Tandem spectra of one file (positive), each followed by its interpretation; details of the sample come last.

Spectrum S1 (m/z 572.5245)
- (55.055;6) [C4H7+]
- (56.050;7) [C3H6N+]
- (57.070;7) [C4H9+]
- (60.045;100) [C2H6NO+]
- (67.055;6) [C5H7+]
- (69.070;9) [C5H9+]
- (71.086;5) [C5H11+]
- (81.070;7) [C6H9+]
- (83.086;8) [C6H11+]
- (86.060;12) [C4H8NO+]
- (93.070;5) [C7H9+]
- (95.086;9) [C7H11+]
- (97.101;6) [C7H13+]
- (121.101;7) [C9H13+]
- (252.268;14) [C17H34N+]
- (264.268;52) [C18H34N+]
- (265.250;13)
- (270.280;9) [C17H36NO+]
- (272.258;5) [C16H34NO2+]
- (282.279;90) [C18H36NO+]
- (283.283;8)
- (300.289;24) [C18H38NO2+]
- (318.300;4) [C18H40NO3+]
- (536.503;9) [C34H66NO3+]
- (554.515;42) [C34H68NO4+]
- (555.520;7)
Interpretation: The ion is C34H70NO5+. Likely class: Sphingolipids. Eluted at 554 s.

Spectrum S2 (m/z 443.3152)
- (81.070;52) [C6H9+]
- (93.070;12) [C7H9+]
- (95.086;50) [C7H11+]
- (105.070;13) [C8H9+]
- (107.086;31) [C8H11+]
- (109.101;36) [C8H13+]
- (119.086;16) [C9H11+]
- (121.102;31) [C9H13+]
- (133.102;34) [C10H13+]
- (135.117;34) [C10H15+]
- (145.101;27) [C11H13+]
- (149.096;100) [C10H13O+]
- (149.133;15) [C11H17+]
- (159.117;33) [C12H15+]
- (161.133;35) [C12H17+]
- (163.149;16) [C12H19+]
- (171.117;11) [C13H15+]
- (175.148;34) [C13H19+]
- (185.132;14) [C14H17+]
- (187.148;12) [C14H19+]
- (189.164;11) [C14H21+]
- (193.159;11) [C13H21O+]
- (207.173;10)
- (217.159;10) [C15H21O+]
- (379.302;27)
- (397.311;15)
- (425.302;12)
- (443.315;15) [C28H43O4+ (precursor)]
Interpretation: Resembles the [M+H]+ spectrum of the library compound (CC(C(O)C=CC(C)(C)O)C1CCC2(C)C3C(=O)C=C4C(CCC(O)C4(C)C)C3(C)CCC12C, m/z 473.3625); the precursor differs by -C2H6. Ion C28H43O4+, neutral C28H42O4. The formula is firmer than the structure. Eluted at 343 s.

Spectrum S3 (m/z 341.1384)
- (81.070;12) [C6H9+]
- (95.086;6) [C7H11+]
- (107.086;4) [C8H11+]
- (109.101;6) [C8H13+]
- (121.065;5) [C8H9O+]
- (159.118;4)
- (165.018;100) [C8H5O4+]
- (183.029;59) [C8H7O5+]
- (285.075;54) [C16H13O5+]
- (322.260;43)
- (341.138;37) [C20H21O5+ (precursor)]
Interpretation: The ion is C20H21O5+. Likely class: Flavonoids. Eluted at 320 s.

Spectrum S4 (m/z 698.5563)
- (119.086;4) [C9H11+]
- (252.268;13) [C17H34N+]
- (264.268;100) [C18H34N+]
- (265.272;7)
- (272.258;4) [C16H34NO2+]
- (282.280;5) [C18H36NO+]
- (518.492;16) [C34H64NO2+]
- (520.507;5)
Interpretation: Lipid: HexCer 18:1;O2/16:1 (C40H75NO8, [M+H]+). Double-bond positions are not determined. Eluted at 573 s.

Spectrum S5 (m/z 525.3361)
- (60.045;31) [C2H6NO+]
- (135.048;12) [C5H11O2S+]
- (136.076;56) [C8H10NO+]
- (152.074;100) [C5H14NO2S+]
- (443.327;9) [C27H43N2O3+]
- (507.324;7) [C28H47N2O4S+]
Interpretation: C28H49N2O5S+ fits the precursor and fragments; [M+H]+ of C28H48N2O5S. Structure not assigned. Eluted at 358 s.

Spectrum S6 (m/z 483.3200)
- (67.055;54) [C5H7+]
- (69.070;10) [C5H9+]
- (81.070;89) [C6H9+]
- (93.070;13) [C7H9+]
- (95.086;100) [C7H11+]
- (105.070;5) [C8H9+]
- (107.085;15) [C8H11+]
- (109.101;26) [C8H13+]
- (119.086;10) [C9H11+]
- (121.101;18) [C9H13+]
- (123.117;30) [C9H15+]
- (131.086;9) [C10H11+]
- (133.101;6) [C10H13+]
- (135.117;11) [C10H15+]
- (137.133;22) [C10H17+]
- (145.101;12) [C11H13+]
- (147.116;10) [C11H15+]
- (149.133;5) [C11H17+]
- (159.117;17) [C12H15+]
- (161.133;12) [C12H17+]
- (173.132;15) [C13H17+]
- (185.132;5) [C14H17+]
- (187.148;5) [C14H19+]
- (188.071;14) [C11H10NO2+]
- (195.138;8) [C12H19O2+]
- (203.052;11)
- (209.154;9) [C13H21O2+]
- (279.231;54) [C18H31O2+]
Interpretation: The ion is C29H43N2O4+. Eluted at 321 s.

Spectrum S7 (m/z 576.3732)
- (69.070;20) [C5H9+]
- (83.086;5) [C6H11+]
- (87.044;48) [C4H7O2+]
- (89.060;26) [C4H9O2+]
- (103.039;100) [C4H7O3+]
- (121.065;12) [C8H9O+]
- (125.133;5) [C9H17+]
- (131.070;18) [C6H11O3+]
- (133.065;15) [C9H9O+]
- (133.086;8) [C6H13O3+]
- (147.066;5) [C6H11O4+]
- (147.080;15) [C10H11O+]
- (161.096;17) [C11H13O+]
- (173.096;4) [C12H13O+]
- (175.097;15) [C8H15O4+]
- (175.111;7) [C12H15O+]
- (289.216;14) [C19H29O2+]
Interpretation: Ion C29H54NO10+, likely [M+NH4]+ of C29H50O10; structure open. Eluted at 310 s.

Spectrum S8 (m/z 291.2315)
- (55.055;6) [C4H7+]
- (67.055;20) [C5H7+]
- (69.070;11) [C5H9+]
- (79.054;31) [C6H7+]
- (81.070;45) [C6H9+]
- (83.086;7) [C6H11+]
- (91.055;5) [C7H7+]
- (93.070;69) [C7H9+]
- (95.086;28) [C7H11+]
- (105.070;16) [C8H9+]
- (107.086;64) [C8H11+]
- (108.090;5)
- (109.101;19) [C8H13+]
- (119.086;9) [C9H11+]
- (121.101;76) [C9H13+]
- (133.101;25) [C10H13+]
- (135.117;72) [C10H15+]
- (147.117;12) [C11H15+]
- (149.096;5) [C10H13O+]
- (149.133;63) [C11H17+]
- (161.133;9) [C12H17+]
- (163.112;6) [C11H15O+]
- (163.148;12) [C12H19+]
- (175.113;7)
- (185.134;6)
- (190.916;5)
- (217.196;6)
- (291.231;100) [C19H31O2+ (precursor)]
Interpretation: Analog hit: FA 18:3;O | [M+H-H2O]+ | delta +14.0157 | +CH2. That gives C19H31O2+. Likely change: one more CH2 (methylated form or homolog). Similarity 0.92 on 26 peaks. Eluted at 447 s.

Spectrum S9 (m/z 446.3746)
- (59.052;5)
- (67.892;5)
- (135.153;7)
- (137.060;11) [C8H9O2+]
- (164.084;33) [C10H12O2+•]
- (165.090;86) [C10H13O2+]
- (200.940;6)
- (428.363;100) [C27H46N3O+]
Interpretation: Formula C27H47N3O2 ([M+H]+), rings plus double bonds: 6. No structure assigned. Eluted at 526 s.

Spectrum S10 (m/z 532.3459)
- (69.070;26) [C5H9+]
- (79.952;5)
- (81.070;6) [C6H9+]
- (83.086;8) [C6H11+]
- (87.044;69) [C4H7O2+]
- (89.060;32) [C4H9O2+]
- (97.102;6) [C7H13+]
- (103.039;100) [C4H7O3+]
- (121.065;20) [C8H9O+]
- (125.132;6) [C9H17+]
- (128.070;5)
- (131.070;41) [C6H11O3+]
- (133.065;12) [C9H9O+]
- (133.086;24) [C6H13O3+]
- (135.080;6) [C9H11O+]
- (147.044;10) [C9H7O2+]
- (147.067;6)
- (147.081;28) [C10H11O+]
- (157.102;5) [C12H13+]
- (161.097;9) [C11H13O+]
- (165.055;6) [C9H9O3+]
- (175.097;9) [C8H15O4+]
- (175.112;8) [C12H15O+]
- (182.082;5) [C9H12NO3+]
- (289.216;25) [C19H29O2+]
- (365.269;7) [C22H37O4+]
- (497.311;9) [C27H45O8+]
- (526.491;5)
Interpretation: Ion C27H50NO9+, likely [M+NH4]+ of C27H46O9; structure open. Eluted at 311 s.

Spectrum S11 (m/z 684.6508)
- (59.050;7) [C3H7O+]
- (60.045;100) [C2H6NO+]
- (67.055;6) [C5H7+]
- (71.086;6) [C5H11+]
- (82.066;5) [C5H8N+]
- (83.086;6) [C6H11+]
- (86.060;6) [C4H8NO+]
- (95.086;10) [C7H11+]
- (104.920;5)
- (109.102;5) [C8H13+]
- (264.268;52) [C18H34N+]
- (265.252;12) [C18H33O+]
- (270.279;7) [C17H36NO+]
- (282.279;76) [C18H36NO+]
- (283.283;6)
- (300.290;20) [C18H38NO2+]
- (303.196;6)
- (310.310;9) [C20H40NO+]
- (611.116;7)
- (666.639;46) [C42H84NO4+]
Interpretation: Ion C42H86NO5+, likely [M+H]+ of C42H85NO5; structure open. Eluted at 704 s.

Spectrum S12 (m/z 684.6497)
- (56.050;7) [C3H6N+]
- (57.070;5) [C4H9+]
- (60.045;87) [C2H6NO+]
- (69.070;6) [C5H9+]
- (80.059;6)
- (80.102;5)
- (81.070;7) [C6H9+]
- (90.055;7) [C3H8NO2+]
- (93.070;6) [C7H9+]
- (95.085;11) [C7H11+]
- (121.101;8) [C9H13+]
- (129.912;6)
- (164.894;6)
- (264.268;46) [C18H34N+]
- (265.252;10) [C18H33O+]
- (270.280;9) [C17H36NO+]
- (282.280;100) [C18H36NO+]
- (300.290;32) [C18H38NO2+]
- (310.311;9) [C20H40NO+]
- (455.326;7)
- (648.632;12)
- (666.636;33)
- (667.637;9)
Interpretation: Ion C42H86NO5+, likely [M+H]+ of C42H85NO5; structure open. Likely class: Sphingolipids. Eluted at 624 s.

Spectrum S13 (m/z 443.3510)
- (81.070;32) [C6H9+]
- (93.070;25) [C7H9+]
- (95.086;43) [C7H11+]
- (97.065;11) [C6H9O+]
- (107.086;29) [C8H11+]
- (109.101;48) [C8H13+]
- (119.086;26) [C9H11+]
- (121.101;31) [C9H13+]
- (123.117;10) [C9H15+]
- (133.101;25) [C10H13+]
- (135.117;31) [C10H15+]
- (145.102;13) [C11H13+]
- (147.117;31) [C11H15+]
- (149.096;100) [C10H13O+]
- (149.133;14) [C11H17+]
- (159.117;13) [C12H15+]
- (161.133;26) [C12H17+]
- (163.148;26) [C12H19+]
- (171.117;10) [C13H15+]
- (173.133;30) [C13H17+]
- (175.149;24) [C13H19+]
- (177.164;24)
- (187.148;35) [C14H19+]
- (199.147;22)
- (379.301;23)
- (397.309;22)
- (425.345;20)
- (443.353;35) [C29H47O3+ (precursor)]
Interpretation: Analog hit: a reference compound | CC(C(O)C=CC(C)(C)O)C1CCC2(C)C3C(=O)C=C4C(CCC(O)C4(C)C)C3(C)CCC12C | [M+H]+ | delta -30.0106 | -CH2O. Formula C29H46O3, [M+H]+. The scaffold is a hypothesis. Eluted at 355 s.

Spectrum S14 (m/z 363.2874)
- (52.915;3)
- (69.070;9) [C5H9+]
- (71.086;5) [C5H11+]
- (81.070;12) [C6H9+]
- (83.085;6) [C6H11+]
- (95.086;19) [C7H11+]
- (97.101;9) [C7H13+]
- (107.085;7) [C8H11+]
- (109.101;11) [C8H13+]
- (137.132;6) [C10H17+]
- (159.118;6) [C12H15+]
- (164.070;5)
- (321.241;23) [C18H34NaO3+]
- (363.288;100) [C21H40NaO3+ (precursor)]
Interpretation: The ion is C21H40NaO3+. This ion alone may not settle the call. Eluted at 433 s.

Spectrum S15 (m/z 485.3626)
- (81.070;17) [C6H9+]
- (95.086;56) [C7H11+]
- (107.086;33) [C8H11+]
- (109.101;23) [C8H13+]
- (111.080;17) [C7H11O+]
- (119.085;25) [C9H11+]
- (121.101;69) [C9H13+]
- (125.129;21)
- (133.102;77) [C10H13+]
- (135.116;27) [C10H15+]
- (138.076;16)
- (147.117;16) [C11H15+]
- (149.133;21) [C11H17+]
- (159.117;28) [C12H15+]
- (161.133;26) [C12H17+]
- (163.148;22) [C12H19+]
- (175.148;28) [C13H19+]
- (176.992;17)
- (177.164;100) [C13H21+]
- (187.148;18) [C14H19+]
- (189.164;60) [C14H21+]
- (203.180;26) [C15H23+]
- (203.824;14)
- (213.164;19) [C16H21+]
- (407.332;25) [C29H43O+]
- (425.344;28)
- (443.251;65)
Interpretation: The ion is C31H49O4+. Eluted at 391 s.

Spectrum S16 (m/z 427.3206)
- (81.070;29) [C6H9+]
- (93.070;17) [C7H9+]
- (95.086;36) [C7H11+]
- (105.070;18) [C8H9+]
- (107.085;29) [C8H11+]
- (109.101;23) [C8H13+]
- (119.085;22) [C9H11+]
- (121.101;33) [C9H13+]
- (123.080;33) [C8H11O+]
- (123.117;13) [C9H15+]
- (133.101;29) [C10H13+]
- (135.117;23) [C10H15+]
- (145.101;16) [C11H13+]
- (147.117;18) [C11H15+]
- (149.097;13) [C10H13O+]
- (149.133;23) [C11H17+]
- (159.117;26) [C12H15+]
- (161.132;42) [C12H17+]
- (163.149;22) [C12H19+]
- (173.133;33) [C13H17+]
- (175.113;13) [C12H15O+]
- (175.148;27) [C13H19+]
- (177.127;27)
- (187.148;18) [C14H19+]
- (189.164;26) [C14H21+]
- (367.299;16)
- (409.309;34) [C28H41O2+]
- (427.320;100) [C28H43O3+ (precursor)]
Interpretation: Level 3: related to the [M+H-H2O]+ ion of enoxolone, CC1(C(=O)O)CCC2(C)CCC3(C)C(=CC(=O)C4C5(C)CCC(O)C(C)(C)C5CCC43C)C2C1, with -C2H2 (-26.0157 Da). That gives C28H43O3+. The scaffold is a hypothesis. Eluted at 303 s.

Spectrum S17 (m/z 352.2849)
- (60.045;8) [C2H6NO+]
- (67.055;25) [C5H7+]
- (71.033;4)
- (81.070;38) [C6H9+]
- (93.070;8) [C7H9+]
- (95.086;31) [C7H11+]
- (100.112;24) [C6H14N+]
- (107.086;6) [C8H11+]
- (109.101;11) [C8H13+]
- (123.117;6) [C9H15+]
- (137.132;7) [C10H17+]
- (154.123;7) [C9H16NO+]
- (173.133;5) [C13H17+]
- (176.826;5)
- (180.090;5)
- (249.980;6)
- (310.275;44) [C19H36NO2+]
- (352.285;100) [C21H38NO3+ (precursor)]
Interpretation: The ion is C21H38NO3+. Eluted at 473 s.

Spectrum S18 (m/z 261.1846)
- (55.055;11) [C4H7+]
- (67.054;12) [C5H7+]
- (79.054;9) [C6H7+]
- (81.070;24) [C6H9+]
- (85.065;8) [C5H9O+]
- (91.054;11) [C7H7+]
- (93.070;19) [C7H9+]
- (95.086;23) [C7H11+]
- (101.060;9)
- (105.070;22) [C8H9+]
- (107.086;24) [C8H11+]
- (109.101;15) [C8H13+]
- (119.086;35) [C9H11+]
- (121.101;21) [C9H13+]
- (133.101;43) [C10H13+]
- (135.117;11) [C10H15+]
- (145.101;18) [C11H13+]
- (147.117;32) [C11H15+]
- (159.117;16) [C12H15+]
- (161.133;24) [C12H17+]
- (173.133;10) [C13H17+]
- (183.117;11) [C14H15+]
- (199.148;8) [C15H19+]
- (201.164;32) [C15H21+]
- (225.164;20) [C17H21+]
- (243.174;17) [C17H23O+]
- (243.211;11)
- (261.185;100) [C17H25O2+ (precursor)]
Interpretation: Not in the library, but it fragments like Dihydrotestosterone (CC12CCC3C(CCC4CC(=O)CCC43C)C1CCC2O) offset by -30.0470 = -C2H6. That gives C17H24O2 ([M+H]+). The link is tentative. Eluted at 344 s.

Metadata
Source: Mus musculus
Instrument: Q Exactive
Strain: C57BL/6N
Latitude and longitude as deposited: 42.06 N, 87.67 W
Time: surgery
Sleep: ad libitum
Extract: methanol-water (1:1)
Treatment: MV
Material: stool
Method: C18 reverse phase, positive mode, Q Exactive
Project: ONR Primary - Stool
Tags: sleep, GNPS, ONR, Stool, Metabolomics
